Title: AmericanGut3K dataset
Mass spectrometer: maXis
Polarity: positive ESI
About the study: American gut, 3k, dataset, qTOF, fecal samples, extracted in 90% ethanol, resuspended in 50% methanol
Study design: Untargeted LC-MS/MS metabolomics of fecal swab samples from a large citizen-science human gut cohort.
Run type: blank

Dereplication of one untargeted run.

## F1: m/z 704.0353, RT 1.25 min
644.0115 100 C16H17F3N3O19S+ (C2H4O2 lost)
645.0153 23
227.0277 12
143.0591 10 C9H7N2+
396.9729 10
353.2814 9
84.0772 8
435.8812 8
256.1243 8
522.9843 8
555.9492 7
685.9772 7
612.7749 7
592.8201 7
609.0632 7 C18H20F3N2O18+ (HNO3S lost)
418.8482 6
562.8674 6
614.2712 6
617.9681 6
582.0266 6
644.9250 6
678.1351 6
422.7903 5
569.0435 5
Call: C18H21F3N3O21S+ fits the precursor and fragments; [M+H]+ of C18H20F3N3O21S. Structure not assigned.

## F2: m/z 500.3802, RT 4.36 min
483.3511 100 C24H51O9+ (NH3 lost)
117.0916 84 C6H13O2+
175.1350 75 C12H17N+•
500.3777 55 C24H54NO9+ (precursor)
484.3496 27 C23H50NO9+ (CH4 lost)
86.0969 19
291.2115 16
233.1786 12
292.2332 10
396.0474 9
460.9333 8
425.9632 8
155.1083 8
117.0713 8
140.0667 8
459.0384 8
498.4176 8
115.0769 7
234.1743 7
441.2231 7
118.0966 7
237.1005 7
140.9954 7
268.8235 7
292.2112 6
401.7042 6
135.0033 6
453.0187 6
Call: Composition C24H54NO9+; not identified further. Class: Organooxygen compounds. Estimated probability 0.98.

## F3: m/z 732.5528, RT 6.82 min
591.5364 100 C38H71O4+
353.3020 22 C22H41O3+
592.5284 21 C37H70NO4+
87.0461 14
730.5361 14
591.4642 13
686.0114 12
378.7237 11
372.2106 11
85.0637 10 C5H9O+
311.2560 10 C19H35O3+
125.1323 10 C9H17+
642.2419 10
673.0376 10
685.0267 9
135.1156 9 C10H15+
149.1344 9
142.9412 9
323.3273 9
455.3102 9 C22H48O7P+
689.4482 8
202.1247 8
729.5177 8
278.0066 8
283.1774 7
454.3017 7
505.2904 7 C25H46O8P+
87.1022 7
Call: phosphatidylethanolamine; PE 35:1; C40H78NO8P; [M+H]+. Sum composition; the individual chains are not resolved.
